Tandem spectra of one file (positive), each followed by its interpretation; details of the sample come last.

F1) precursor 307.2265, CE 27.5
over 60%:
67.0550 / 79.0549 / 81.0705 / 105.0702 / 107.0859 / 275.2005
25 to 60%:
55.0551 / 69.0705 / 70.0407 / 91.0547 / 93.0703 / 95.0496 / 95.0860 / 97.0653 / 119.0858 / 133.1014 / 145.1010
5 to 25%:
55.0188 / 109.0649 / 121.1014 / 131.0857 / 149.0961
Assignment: Ion formula C19H31O3+; adduct and structure open.
Candidates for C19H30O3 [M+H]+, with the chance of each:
  CCC=CCC1C(=O)C=CC1CCCCCCCC(=O)OC, p=0.10
  something else, p=0.90
Peaks:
  55.0188 C3H3O+
  55.0551 C4H7+
  67.0550 C5H7+
  69.0705 C5H9+
  79.0549 C6H7+
  81.0705 C6H9+
  91.0547 C7H7+
  93.0703 C7H9+
  95.0496 C6H7O+
  95.0860 C7H11+
  97.0653 C6H9O+
  105.0702 C8H9+
  107.0859 C8H11+
  109.0649 C7H9O+ loss of C12H22O2
  119.0858 C9H11+ loss of C10H20O3
  121.1014 C9H13+ loss of C10H18O3
  131.0857 C10H11+ loss of C9H20O3
  133.1014 C10H13+ loss of C9H18O3
  145.1010 C11H13+ loss of C8H18O3
  149.0961 C10H13O+ loss of C9H18O2
  275.2005 C18H27O2+ loss of CH4O

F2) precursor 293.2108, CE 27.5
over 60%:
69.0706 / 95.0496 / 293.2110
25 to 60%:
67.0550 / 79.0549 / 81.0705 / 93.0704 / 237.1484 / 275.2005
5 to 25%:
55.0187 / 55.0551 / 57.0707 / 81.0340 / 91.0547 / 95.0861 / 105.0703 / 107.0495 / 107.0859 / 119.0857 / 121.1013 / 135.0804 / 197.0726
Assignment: Ion formula C18H29O3+; adduct and structure open.
Peaks:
  55.0187 C3H3O+
  55.0551 C4H7+
  57.0707 C4H9+
  67.0550 C5H7+
  69.0706 C5H9+
  79.0549 C6H7+
  81.0340 C5H5O+
  81.0705 C6H9+
  91.0547 C7H7+
  93.0704 C7H9+
  95.0496 C6H7O+ loss of C12H22O2
  95.0861 C7H11+ loss of C11H18O3
  105.0703 C8H9+ loss of C10H20O3
  107.0495 C7H7O+ loss of C11H22O2
  107.0859 C8H11+ loss of C10H18O3
  119.0857 C9H11+ loss of C9H18O3
  121.1013 C9H13+ loss of C9H16O3
  135.0804 C9H11O+ loss of C9H18O2
  237.1484 C14H21O3+ loss of C4H8
  275.2005 C18H27O2+ loss of H2O
  293.2110 precursor

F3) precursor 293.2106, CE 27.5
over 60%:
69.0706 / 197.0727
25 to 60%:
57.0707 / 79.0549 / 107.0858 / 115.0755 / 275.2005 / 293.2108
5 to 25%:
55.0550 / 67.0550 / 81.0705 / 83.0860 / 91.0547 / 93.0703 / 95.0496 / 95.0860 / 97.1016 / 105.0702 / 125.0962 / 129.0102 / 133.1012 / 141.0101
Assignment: Ion formula C18H29O3+; adduct and structure open.
Peaks:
  55.0550 C4H7+
  57.0707 C4H9+
  67.0550 C5H7+
  69.0706 C5H9+
  79.0549 C6H7+
  81.0705 C6H9+
  83.0860 C6H11+
  91.0547 C7H7+
  93.0703 C7H9+
  95.0496 C6H7O+ loss of C12H22O2
  95.0860 C7H11+ loss of C11H18O3
  97.1016 C7H13+ loss of C11H16O3
  105.0702 C8H9+ loss of C10H20O3
  107.0858 C8H11+ loss of C10H18O3
  115.0755 C6H11O2+ loss of C12H18O
  125.0962 C8H13O+ loss of C10H16O2
  133.1012 C10H13+ loss of C8H16O3
  275.2005 C18H27O2+ loss of H2O
  293.2108 precursor

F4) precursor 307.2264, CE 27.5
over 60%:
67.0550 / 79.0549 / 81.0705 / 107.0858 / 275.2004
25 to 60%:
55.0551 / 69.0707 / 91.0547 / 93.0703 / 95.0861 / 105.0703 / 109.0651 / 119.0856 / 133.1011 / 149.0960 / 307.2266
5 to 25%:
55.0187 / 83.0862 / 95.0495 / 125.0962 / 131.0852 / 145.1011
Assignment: Ion formula C19H31O3+; adduct and structure open.
Peaks:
  55.0187 C3H3O+
  55.0551 C4H7+
  67.0550 C5H7+
  69.0707 C5H9+
  79.0549 C6H7+
  81.0705 C6H9+
  83.0862 C6H11+
  91.0547 C7H7+
  93.0703 C7H9+
  95.0495 C6H7O+
  95.0861 C7H11+
  105.0703 C8H9+
  107.0858 C8H11+
  109.0651 C7H9O+ loss of C12H22O2
  119.0856 C9H11+ loss of C10H20O3
  125.0962 C8H13O+ loss of C11H18O2
  131.0852 C10H11+ loss of C9H20O3
  133.1011 C10H13+ loss of C9H18O3
  145.1011 C11H13+ loss of C8H18O3
  149.0960 C10H13O+ loss of C9H18O2
  275.2004 C18H27O2+ loss of CH4O
  307.2266 precursor

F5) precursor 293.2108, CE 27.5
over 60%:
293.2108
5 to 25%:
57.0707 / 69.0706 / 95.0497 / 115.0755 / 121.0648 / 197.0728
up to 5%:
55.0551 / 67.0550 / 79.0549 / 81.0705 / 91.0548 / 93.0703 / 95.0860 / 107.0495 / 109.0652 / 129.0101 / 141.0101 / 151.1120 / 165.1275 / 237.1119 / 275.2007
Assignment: Ion formula C18H29O3+; adduct and structure open.
Peaks:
  55.0551 C4H7+
  57.0707 C4H9+
  67.0550 C5H7+
  69.0706 C5H9+
  79.0549 C6H7+
  81.0705 C6H9+
  91.0548 C7H7+
  93.0703 C7H9+
  95.0497 C6H7O+ loss of C12H22O2
  95.0860 C7H11+ loss of C11H18O3
  107.0495 C7H7O+ loss of C11H22O2
  109.0652 C7H9O+ loss of C11H20O2
  115.0755 C6H11O2+ loss of C12H18O
  121.0648 C8H9O+ loss of C10H20O2
  151.1120 C10H15O+ loss of C8H14O2
  165.1275 C11H17O+ loss of C7H12O2
  275.2007 C18H27O2+ loss of H2O
  293.2108 precursor

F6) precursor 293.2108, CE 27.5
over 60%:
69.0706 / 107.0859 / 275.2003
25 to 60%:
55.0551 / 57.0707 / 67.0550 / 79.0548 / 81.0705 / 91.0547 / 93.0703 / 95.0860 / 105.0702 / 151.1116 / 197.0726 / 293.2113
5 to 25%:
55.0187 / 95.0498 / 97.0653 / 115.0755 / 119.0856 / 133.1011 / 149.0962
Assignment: Ion formula C18H29O3+; adduct and structure open.
Peaks:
  55.0187 C3H3O+
  55.0551 C4H7+
  57.0707 C4H9+
  67.0550 C5H7+
  69.0706 C5H9+
  79.0548 C6H7+
  81.0705 C6H9+
  91.0547 C7H7+
  93.0703 C7H9+
  95.0498 C6H7O+ loss of C12H22O2
  95.0860 C7H11+ loss of C11H18O3
  97.0653 C6H9O+ loss of C12H20O2
  105.0702 C8H9+ loss of C10H20O3
  107.0859 C8H11+ loss of C10H18O3
  115.0755 C6H11O2+ loss of C12H18O
  119.0856 C9H11+ loss of C9H18O3
  133.1011 C10H13+ loss of C8H16O3
  149.0962 C10H13O+ loss of C8H16O2
  151.1116 C10H15O+ loss of C8H14O2
  275.2003 C18H27O2+ loss of H2O
  293.2113 precursor

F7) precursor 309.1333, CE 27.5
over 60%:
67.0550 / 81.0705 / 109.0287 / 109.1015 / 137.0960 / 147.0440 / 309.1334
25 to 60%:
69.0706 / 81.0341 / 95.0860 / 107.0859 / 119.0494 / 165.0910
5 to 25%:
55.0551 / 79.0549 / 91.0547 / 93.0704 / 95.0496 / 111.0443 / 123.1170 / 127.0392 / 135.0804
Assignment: Ion formula C16H21O6+; adduct and structure open.
Peaks:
  55.0551 C4H7+
  67.0550 C5H7+
  69.0706 C5H9+
  79.0549 C6H7+
  81.0341 C5H5O+
  81.0705 C6H9+
  91.0547 C7H7+
  93.0704 C7H9+
  95.0496 C6H7O+
  95.0860 C7H11+
  107.0859 C8H11+
  109.0287 C6H5O2+
  109.1015 C8H13+
  111.0443 C6H7O2+ loss of C10H14O4
  119.0494 C8H7O+ loss of C8H14O5
  123.1170 C9H15+ loss of C7H6O6
  127.0392 C6H7O3+ loss of C10H14O3
  135.0804 C9H11O+ loss of C7H10O5
  137.0960 C9H13O+ loss of C7H8O5
  147.0440 C9H7O2+ loss of C7H14O4
  165.0910 C10H13O2+ loss of C6H8O4
  309.1334 precursor

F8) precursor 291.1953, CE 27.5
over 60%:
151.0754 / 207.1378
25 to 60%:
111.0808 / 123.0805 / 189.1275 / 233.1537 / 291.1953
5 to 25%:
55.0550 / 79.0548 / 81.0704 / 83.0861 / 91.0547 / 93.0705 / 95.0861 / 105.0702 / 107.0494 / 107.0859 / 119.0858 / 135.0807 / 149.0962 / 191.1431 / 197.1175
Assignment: Ion formula C18H27O3+; adduct and structure open.
Peaks:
  55.0550 C4H7+
  79.0548 C6H7+
  81.0704 C6H9+
  83.0861 C6H11+
  91.0547 C7H7+
  93.0705 C7H9+ loss of C11H18O3
  95.0861 C7H11+ loss of C11H16O3
  105.0702 C8H9+ loss of C10H18O3
  107.0494 C7H7O+ loss of C11H20O2
  107.0859 C8H11+ loss of C10H16O3
  111.0808 C7H11O+ loss of C11H16O2
  119.0858 C9H11+ loss of C9H16O3
  123.0805 C8H11O+ loss of C10H16O2
  135.0807 C9H11O+ loss of C9H16O2
  149.0962 C10H13O+ loss of C8H14O2
  151.0754 C9H11O2+ loss of C9H16O
  189.1275 C13H17O+ loss of C5H10O2
  191.1431 C13H19O+ loss of C5H8O2
  197.1175 C11H17O3+ loss of C7H10
  207.1378 C13H19O2+ loss of C5H8O
  233.1537 C15H21O2+ loss of C3H6O
  291.1953 precursor

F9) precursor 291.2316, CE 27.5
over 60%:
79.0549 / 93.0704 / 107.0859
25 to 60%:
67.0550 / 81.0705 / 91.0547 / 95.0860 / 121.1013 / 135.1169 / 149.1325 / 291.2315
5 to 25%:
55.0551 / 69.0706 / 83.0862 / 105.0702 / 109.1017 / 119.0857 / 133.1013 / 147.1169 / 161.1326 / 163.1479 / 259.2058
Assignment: Ion formula C19H31O2+; adduct and structure open. Likely class: Fatty Acyls.
Peaks:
  55.0551 C4H7+
  67.0550 C5H7+
  69.0706 C5H9+
  79.0549 C6H7+
  81.0705 C6H9+
  83.0862 C6H11+
  91.0547 C7H7+
  93.0704 C7H9+ loss of C12H22O2
  95.0860 C7H11+ loss of C12H20O2
  105.0702 C8H9+ loss of C11H22O2
  107.0859 C8H11+ loss of C11H20O2
  109.1017 C8H13+ loss of C11H18O2
  119.0857 C9H11+ loss of C10H20O2
  121.1013 C9H13+ loss of C10H18O2
  133.1013 C10H13+ loss of C9H18O2
  135.1169 C10H15+ loss of C9H16O2
  147.1169 C11H15+ loss of C8H16O2
  149.1325 C11H17+ loss of C8H14O2
  161.1326 C12H17+ loss of C7H14O2
  163.1479 C12H19+ loss of C7H12O2
  259.2058 C18H27O+ loss of CH4O
  291.2315 precursor

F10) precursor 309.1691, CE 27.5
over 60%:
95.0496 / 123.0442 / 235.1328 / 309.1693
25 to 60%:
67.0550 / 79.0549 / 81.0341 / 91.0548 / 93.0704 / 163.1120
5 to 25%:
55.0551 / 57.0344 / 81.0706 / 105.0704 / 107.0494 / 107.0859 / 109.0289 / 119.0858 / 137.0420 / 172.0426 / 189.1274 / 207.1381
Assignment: Ion formula C17H25O5+; adduct and structure open.
Peaks:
  55.0551 C4H7+
  57.0344 C3H5O+
  67.0550 C5H7+
  79.0549 C6H7+
  81.0341 C5H5O+
  81.0706 C6H9+
  91.0548 C7H7+
  93.0704 C7H9+
  95.0496 C6H7O+
  105.0704 C8H9+
  107.0494 C7H7O+
  107.0859 C8H11+
  109.0289 C6H5O2+
  119.0858 C9H11+ loss of C8H14O5
  123.0442 C7H7O2+ loss of C10H18O3
  163.1120 C11H15O+ loss of C6H10O4
  189.1274 C13H17O+ loss of C4H8O4
  207.1381 C13H19O2+ loss of C4H6O3
  235.1328 C14H19O3+ loss of C3H6O2
  309.1693 precursor

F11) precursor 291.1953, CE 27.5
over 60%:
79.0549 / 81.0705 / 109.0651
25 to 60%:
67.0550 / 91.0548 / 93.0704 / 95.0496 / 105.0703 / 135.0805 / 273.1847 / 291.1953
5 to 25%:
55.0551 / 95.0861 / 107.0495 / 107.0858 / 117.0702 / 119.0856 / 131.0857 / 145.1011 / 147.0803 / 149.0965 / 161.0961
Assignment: Ion formula C18H27O3+; adduct and structure open.
Peaks:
  55.0551 C4H7+
  67.0550 C5H7+
  79.0549 C6H7+
  81.0705 C6H9+
  91.0548 C7H7+
  93.0704 C7H9+ loss of C11H18O3
  95.0496 C6H7O+ loss of C12H20O2
  95.0861 C7H11+ loss of C11H16O3
  105.0703 C8H9+ loss of C10H18O3
  107.0495 C7H7O+ loss of C11H20O2
  107.0858 C8H11+ loss of C10H16O3
  109.0651 C7H9O+ loss of C11H18O2
  117.0702 C9H9+ loss of C9H18O3
  119.0856 C9H11+ loss of C9H16O3
  131.0857 C10H11+ loss of C8H16O3
  135.0805 C9H11O+ loss of C9H16O2
  145.1011 C11H13+ loss of C7H14O3
  147.0803 C10H11O+ loss of C8H16O2
  149.0965 C10H13O+ loss of C8H14O2
  161.0961 C11H13O+ loss of C7H14O2
  273.1847 C18H25O2+ loss of H2O
  291.1953 precursor

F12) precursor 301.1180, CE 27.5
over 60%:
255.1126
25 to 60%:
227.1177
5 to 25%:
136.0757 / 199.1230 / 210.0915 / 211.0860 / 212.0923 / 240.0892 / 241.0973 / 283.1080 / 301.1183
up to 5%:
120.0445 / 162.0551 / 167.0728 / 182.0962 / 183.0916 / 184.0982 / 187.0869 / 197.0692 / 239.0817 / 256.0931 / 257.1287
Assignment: C16H17N2O4+; most likely C16H16N2O4 as [M+H]+. No structure assigned.
Peaks:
  136.0757 C8H10NO+ loss of C8H7NO3
  199.1230 C13H15N2+ loss of C3H2O4
  210.0915 C14H12NO+ loss of C2H5NO3
  211.0860 C13H11N2O+ loss of C3H6O3
  212.0923 C10H14NO4+ loss of C6H3N
  227.1177 C14H15N2O+ loss of C2H2O3
  240.0892 C14H12N2O2+•
  241.0973 C14H13N2O2+ loss of C2H4O2
  255.1126 C15H15N2O2+ loss of CH2O2
  283.1080 C16H15N2O3+ loss of H2O
  301.1183 precursor

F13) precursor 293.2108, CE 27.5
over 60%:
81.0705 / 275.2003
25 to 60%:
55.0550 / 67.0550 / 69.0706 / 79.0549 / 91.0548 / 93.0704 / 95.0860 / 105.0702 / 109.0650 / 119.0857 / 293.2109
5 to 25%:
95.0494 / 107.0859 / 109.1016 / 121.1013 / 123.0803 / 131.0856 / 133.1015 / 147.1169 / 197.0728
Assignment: Ion formula C18H29O3+; adduct and structure open.
Peaks:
  55.0550 C4H7+
  67.0550 C5H7+
  69.0706 C5H9+
  79.0549 C6H7+
  81.0705 C6H9+
  91.0548 C7H7+
  93.0704 C7H9+
  95.0494 C6H7O+ loss of C12H22O2
  95.0860 C7H11+ loss of C11H18O3
  105.0702 C8H9+ loss of C10H20O3
  107.0859 C8H11+ loss of C10H18O3
  109.0650 C7H9O+ loss of C11H20O2
  109.1016 C8H13+ loss of C10H16O3
  119.0857 C9H11+ loss of C9H18O3
  121.1013 C9H13+ loss of C9H16O3
  123.0803 C8H11O+ loss of C10H18O2
  131.0856 C10H11+ loss of C8H18O3
  133.1015 C10H13+ loss of C8H16O3
  147.1169 C11H15+ loss of C7H14O3
  275.2003 C18H27O2+ loss of H2O
  293.2109 precursor

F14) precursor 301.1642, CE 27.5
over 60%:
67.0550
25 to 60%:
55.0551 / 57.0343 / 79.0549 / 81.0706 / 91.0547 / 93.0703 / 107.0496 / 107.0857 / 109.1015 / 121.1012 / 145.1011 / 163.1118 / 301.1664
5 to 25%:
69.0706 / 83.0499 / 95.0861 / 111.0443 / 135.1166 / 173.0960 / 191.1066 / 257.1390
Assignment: Ion formula C15H25O6+; adduct and structure open.
Peaks:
  55.0551 C4H7+
  57.0343 C3H5O+
  67.0550 C5H7+
  69.0706 C5H9+
  79.0549 C6H7+
  81.0706 C6H9+
  83.0499 C5H7O+
  91.0547 C7H7+
  93.0703 C7H9+
  95.0861 C7H11+
  107.0496 C7H7O+ loss of C8H18O5
  107.0857 C8H11+ loss of C7H14O6
  109.1015 C8H13+ loss of C7H12O6
  111.0443 C6H7O2+ loss of C9H18O4
  121.1012 C9H13+ loss of C6H12O6
  135.1166 C10H15+ loss of C5H10O6
  145.1011 C11H13+ loss of C4H12O6
  163.1118 C11H15O+ loss of C4H10O5
  173.0960 C12H13O+ loss of C3H12O5
  191.1066 C12H15O2+ loss of C3H10O4
  257.1390 C13H21O5+ loss of C2H4O
  301.1664 precursor

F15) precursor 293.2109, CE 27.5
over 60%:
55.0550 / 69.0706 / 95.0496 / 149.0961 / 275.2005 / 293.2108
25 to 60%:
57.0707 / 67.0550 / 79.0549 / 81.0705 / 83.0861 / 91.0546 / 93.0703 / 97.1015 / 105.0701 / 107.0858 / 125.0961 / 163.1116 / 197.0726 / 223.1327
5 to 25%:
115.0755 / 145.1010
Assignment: Ion formula C18H29O3+; adduct and structure open.
Peaks:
  55.0550 C4H7+
  57.0707 C4H9+
  67.0550 C5H7+
  69.0706 C5H9+
  79.0549 C6H7+
  81.0705 C6H9+
  83.0861 C6H11+
  91.0546 C7H7+
  93.0703 C7H9+
  95.0496 C6H7O+ loss of C12H22O2
  97.1015 C7H13+ loss of C11H16O3
  105.0701 C8H9+ loss of C10H20O3
  107.0858 C8H11+ loss of C10H18O3
  115.0755 C6H11O2+ loss of C12H18O
  125.0961 C8H13O+ loss of C10H16O2
  145.1010 C11H13+ loss of C7H16O3
  149.0961 C10H13O+ loss of C8H16O2
  163.1116 C11H15O+ loss of C7H14O2
  223.1327 C13H19O3+ loss of C5H10
  275.2005 C18H27O2+ loss of H2O
  293.2108 precursor

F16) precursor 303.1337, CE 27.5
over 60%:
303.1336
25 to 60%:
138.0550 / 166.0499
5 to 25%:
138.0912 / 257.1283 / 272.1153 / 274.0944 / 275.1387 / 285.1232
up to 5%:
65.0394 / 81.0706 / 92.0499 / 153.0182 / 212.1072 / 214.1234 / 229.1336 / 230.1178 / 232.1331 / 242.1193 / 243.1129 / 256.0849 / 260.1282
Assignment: C16H19N2O4+; most likely C16H18N2O4 as [M+H]+. No structure assigned.
Peaks:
  65.0394 C5H5+
  81.0706 C6H9+
  92.0499 C6H6N+
  138.0550 C7H8NO2+ loss of C9H11NO2
  138.0912 C8H12NO+ loss of C8H7NO3
  153.0182 C7H5O4+ loss of C9H14N2
  166.0499 C8H8NO3+ loss of C8H11NO
  212.1072 C14H14NO+ loss of C2H5NO3
  214.1234 C14H16NO+ loss of C2H3NO3
  229.1336 C14H17N2O+ loss of C2H2O3
  230.1178 C14H16NO2+ loss of C2H3NO2
  232.1331 C14H18NO2+ loss of C2HNO2
  243.1129 C14H15N2O2+ loss of C2H4O2
  257.1283 C15H17N2O2+ loss of CH2O2
  260.1282 C15H18NO3+ loss of HNCO
  272.1153 C15H16N2O3+•
  274.0944 C14H14N2O4+•
  275.1387 C15H19N2O3+ loss of CO
  285.1232 C16H17N2O3+ loss of H2O
  303.1336 precursor

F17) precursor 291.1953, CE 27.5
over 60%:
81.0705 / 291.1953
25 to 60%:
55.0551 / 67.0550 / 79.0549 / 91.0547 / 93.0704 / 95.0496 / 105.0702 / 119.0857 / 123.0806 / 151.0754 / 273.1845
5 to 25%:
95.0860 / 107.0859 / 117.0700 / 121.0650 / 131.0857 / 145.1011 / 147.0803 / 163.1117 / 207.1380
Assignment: Ion formula C18H27O3+; adduct and structure open.
Peaks:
  55.0551 C4H7+
  67.0550 C5H7+
  79.0549 C6H7+
  81.0705 C6H9+
  91.0547 C7H7+
  93.0704 C7H9+ loss of C11H18O3
  95.0496 C6H7O+ loss of C12H20O2
  95.0860 C7H11+ loss of C11H16O3
  105.0702 C8H9+ loss of C10H18O3
  107.0859 C8H11+ loss of C10H16O3
  117.0700 C9H9+ loss of C9H18O3
  119.0857 C9H11+ loss of C9H16O3
  121.0650 C8H9O+ loss of C10H18O2
  123.0806 C8H11O+ loss of C10H16O2
  131.0857 C10H11+ loss of C8H16O3
  145.1011 C11H13+ loss of C7H14O3
  147.0803 C10H11O+ loss of C8H16O2
  151.0754 C9H11O2+ loss of C9H16O
  163.1117 C11H15O+ loss of C7H12O2
  207.1380 C13H19O2+ loss of C5H8O
  273.1845 C18H25O2+ loss of H2O
  291.1953 precursor

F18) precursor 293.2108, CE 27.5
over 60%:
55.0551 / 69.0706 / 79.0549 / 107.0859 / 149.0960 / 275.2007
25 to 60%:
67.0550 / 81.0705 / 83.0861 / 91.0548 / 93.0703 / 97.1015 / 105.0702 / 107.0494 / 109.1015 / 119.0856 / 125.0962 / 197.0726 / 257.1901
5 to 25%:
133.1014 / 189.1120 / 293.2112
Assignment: C18H29O3+; most likely C18H28O3 as [M+H]+. No structure assigned.
Peaks:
  55.0551 C4H7+
  67.0550 C5H7+
  69.0706 C5H9+
  79.0549 C6H7+
  81.0705 C6H9+
  83.0861 C6H11+
  91.0548 C7H7+
  93.0703 C7H9+
  97.1015 C7H13+ loss of C11H16O3
  105.0702 C8H9+ loss of C10H20O3
  107.0494 C7H7O+ loss of C11H22O2
  107.0859 C8H11+ loss of C10H18O3
  109.1015 C8H13+ loss of C10H16O3
  119.0856 C9H11+ loss of C9H18O3
  125.0962 C8H13O+ loss of C10H16O2
  133.1014 C10H13+ loss of C8H16O3
  149.0960 C10H13O+ loss of C8H16O2
  257.1901 C18H25O+ loss of 2 H2O
  275.2007 C18H27O2+ loss of H2O
  293.2112 precursor

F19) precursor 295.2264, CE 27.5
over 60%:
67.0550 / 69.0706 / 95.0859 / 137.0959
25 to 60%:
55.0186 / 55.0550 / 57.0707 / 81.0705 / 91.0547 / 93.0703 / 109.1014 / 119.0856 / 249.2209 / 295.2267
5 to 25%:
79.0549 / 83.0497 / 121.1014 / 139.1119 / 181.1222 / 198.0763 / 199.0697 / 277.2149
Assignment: Ion formula C18H31O3+; adduct and structure open.
Peaks:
  55.0186 C3H3O+
  55.0550 C4H7+
  57.0707 C4H9+
  67.0550 C5H7+
  69.0706 C5H9+
  79.0549 C6H7+
  81.0705 C6H9+
  83.0497 C5H7O+
  91.0547 C7H7+
  93.0703 C7H9+
  95.0859 C7H11+
  109.1014 C8H13+ loss of C10H18O3
  119.0856 C9H11+ loss of C9H20O3
  121.1014 C9H13+ loss of C9H18O3
  137.0959 C9H13O+ loss of C9H18O2
  139.1119 C9H15O+ loss of C9H16O2
  181.1222 C11H17O2+ loss of C7H14O
  249.2209 C17H29O+ loss of CH2O2
  295.2267 precursor

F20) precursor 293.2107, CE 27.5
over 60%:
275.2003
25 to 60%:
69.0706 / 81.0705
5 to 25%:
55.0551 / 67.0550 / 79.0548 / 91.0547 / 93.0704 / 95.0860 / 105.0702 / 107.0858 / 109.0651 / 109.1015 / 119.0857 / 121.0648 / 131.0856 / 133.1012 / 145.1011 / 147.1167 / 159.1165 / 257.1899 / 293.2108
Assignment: C18H29O3+; most likely C18H28O3 as [M+H]+. No structure assigned.
Peaks:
  55.0551 C4H7+
  67.0550 C5H7+
  69.0706 C5H9+
  79.0548 C6H7+
  81.0705 C6H9+
  91.0547 C7H7+
  93.0704 C7H9+
  95.0860 C7H11+ loss of C11H18O3
  105.0702 C8H9+ loss of C10H20O3
  107.0858 C8H11+ loss of C10H18O3
  109.0651 C7H9O+ loss of C11H20O2
  109.1015 C8H13+ loss of C10H16O3
  119.0857 C9H11+ loss of C9H18O3
  121.0648 C8H9O+ loss of C10H20O2
  131.0856 C10H11+ loss of C8H18O3
  133.1012 C10H13+ loss of C8H16O3
  145.1011 C11H13+ loss of C7H16O3
  147.1167 C11H15+ loss of C7H14O3
  159.1165 C12H15+ loss of C6H14O3
  257.1899 C18H25O+ loss of 2 H2O
  275.2003 C18H27O2+ loss of H2O
  293.2108 precursor

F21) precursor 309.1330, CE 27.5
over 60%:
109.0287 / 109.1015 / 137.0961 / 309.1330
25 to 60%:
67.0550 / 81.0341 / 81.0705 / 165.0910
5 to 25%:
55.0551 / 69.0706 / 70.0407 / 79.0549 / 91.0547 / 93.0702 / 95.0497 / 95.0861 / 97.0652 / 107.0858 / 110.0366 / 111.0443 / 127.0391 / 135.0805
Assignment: C16H21O6+; most likely C16H20O6 as [M+H]+. No structure assigned.
Peaks:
  55.0551 C4H7+
  67.0550 C5H7+
  69.0706 C5H9+
  79.0549 C6H7+
  81.0341 C5H5O+
  81.0705 C6H9+
  91.0547 C7H7+
  93.0702 C7H9+
  95.0497 C6H7O+
  95.0861 C7H11+
  97.0652 C6H9O+
  107.0858 C8H11+
  109.0287 C6H5O2+
  109.1015 C8H13+
  110.0366 C6H6O2+•
  111.0443 C6H7O2+ loss of C10H14O4
  127.0391 C6H7O3+ loss of C10H14O3
  135.0805 C9H11O+ loss of C7H10O5
  137.0961 C9H13O+ loss of C7H8O5
  165.0910 C10H13O2+ loss of C6H8O4
  309.1330 precursor

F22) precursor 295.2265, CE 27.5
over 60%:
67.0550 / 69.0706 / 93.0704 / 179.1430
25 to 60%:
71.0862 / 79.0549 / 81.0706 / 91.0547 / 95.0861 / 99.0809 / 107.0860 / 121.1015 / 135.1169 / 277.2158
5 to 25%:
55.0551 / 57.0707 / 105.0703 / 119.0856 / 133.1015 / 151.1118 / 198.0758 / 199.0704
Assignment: C18H31O3+; most likely C18H30O3 as [M+H]+. No structure assigned.
Peaks:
  55.0551 C4H7+
  57.0707 C4H9+
  67.0550 C5H7+
  69.0706 C5H9+
  71.0862 C5H11+
  79.0549 C6H7+
  81.0706 C6H9+
  91.0547 C7H7+
  93.0704 C7H9+
  95.0861 C7H11+
  99.0809 C6H11O+ loss of C12H20O2
  105.0703 C8H9+ loss of C10H22O3
  107.0860 C8H11+ loss of C10H20O3
  119.0856 C9H11+ loss of C9H20O3
  121.1015 C9H13+ loss of C9H18O3
  133.1015 C10H13+ loss of C8H18O3
  135.1169 C10H15+ loss of C8H16O3
  151.1118 C10H15O+ loss of C8H16O2
  179.1430 C12H19O+ loss of C6H12O2
  277.2158 C18H29O2+ loss of H2O

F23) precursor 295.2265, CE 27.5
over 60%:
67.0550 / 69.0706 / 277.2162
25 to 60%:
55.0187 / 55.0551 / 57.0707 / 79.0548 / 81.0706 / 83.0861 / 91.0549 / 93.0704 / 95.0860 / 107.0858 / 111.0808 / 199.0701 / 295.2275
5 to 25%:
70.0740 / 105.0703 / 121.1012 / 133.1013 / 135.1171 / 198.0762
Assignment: Ion formula C18H31O3+; adduct and structure open.
Peaks:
  55.0187 C3H3O+
  55.0551 C4H7+
  57.0707 C4H9+
  67.0550 C5H7+
  69.0706 C5H9+
  79.0548 C6H7+
  81.0706 C6H9+
  83.0861 C6H11+
  91.0549 C7H7+
  93.0704 C7H9+
  95.0860 C7H11+
  105.0703 C8H9+ loss of C10H22O3
  107.0858 C8H11+ loss of C10H20O3
  111.0808 C7H11O+ loss of C11H20O2
  121.1012 C9H13+ loss of C9H18O3
  133.1013 C10H13+ loss of C8H18O3
  135.1171 C10H15+ loss of C8H16O3
  277.2162 C18H29O2+ loss of H2O
  295.2275 precursor

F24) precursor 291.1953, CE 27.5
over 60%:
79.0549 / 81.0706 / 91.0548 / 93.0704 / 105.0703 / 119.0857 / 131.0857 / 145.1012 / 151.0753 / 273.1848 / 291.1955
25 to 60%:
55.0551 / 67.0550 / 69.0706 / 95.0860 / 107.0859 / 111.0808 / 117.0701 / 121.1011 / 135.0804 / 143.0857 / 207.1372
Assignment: Ion formula C18H27O3+; adduct and structure open.
Peaks:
  55.0551 C4H7+
  67.0550 C5H7+
  69.0706 C5H9+
  79.0549 C6H7+
  81.0706 C6H9+
  91.0548 C7H7+
  93.0704 C7H9+ loss of C11H18O3
  95.0860 C7H11+ loss of C11H16O3
  105.0703 C8H9+ loss of C10H18O3
  107.0859 C8H11+ loss of C10H16O3
  111.0808 C7H11O+ loss of C11H16O2
  117.0701 C9H9+ loss of C9H18O3
  119.0857 C9H11+ loss of C9H16O3
  121.1011 C9H13+ loss of C9H14O3
  131.0857 C10H11+ loss of C8H16O3
  135.0804 C9H11O+ loss of C9H16O2
  143.0857 C11H11+ loss of C7H16O3
  145.1012 C11H13+ loss of C7H14O3
  151.0753 C9H11O2+ loss of C9H16O
  273.1848 C18H25O2+ loss of H2O
  291.1955 precursor

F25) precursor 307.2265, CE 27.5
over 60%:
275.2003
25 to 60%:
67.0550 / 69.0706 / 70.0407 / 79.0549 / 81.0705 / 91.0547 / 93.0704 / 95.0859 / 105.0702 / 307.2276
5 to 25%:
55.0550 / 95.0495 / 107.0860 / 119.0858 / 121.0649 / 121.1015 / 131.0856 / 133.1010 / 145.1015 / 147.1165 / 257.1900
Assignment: Ion formula C19H31O3+; adduct and structure open.
Candidates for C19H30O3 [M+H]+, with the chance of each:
  CCC=CCC1C(=O)C=CC1CCCCCCCC(=O)OC, p=0.10
  something else, p=0.90
Peaks:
  55.0550 C4H7+
  67.0550 C5H7+
  69.0706 C5H9+
  79.0549 C6H7+
  81.0705 C6H9+
  91.0547 C7H7+
  93.0704 C7H9+
  95.0495 C6H7O+
  95.0859 C7H11+
  105.0702 C8H9+
  107.0860 C8H11+
  119.0858 C9H11+ loss of C10H20O3
  121.0649 C8H9O+ loss of C11H22O2
  121.1015 C9H13+ loss of C10H18O3
  131.0856 C10H11+ loss of C9H20O3
  133.1010 C10H13+ loss of C9H18O3
  145.1015 C11H13+ loss of C8H18O3
  147.1165 C11H15+ loss of C8H16O3
  257.1900 C18H25O+ loss of CH6O2
  275.2003 C18H27O2+ loss of CH4O
  307.2276 precursor

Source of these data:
Source given for the study: Vachellia farnesiana
Mass spectrometer: Q Exactive
Dataset: Reference metabolome of Vachellia farnesiana, several tissues, redundant spectra removed
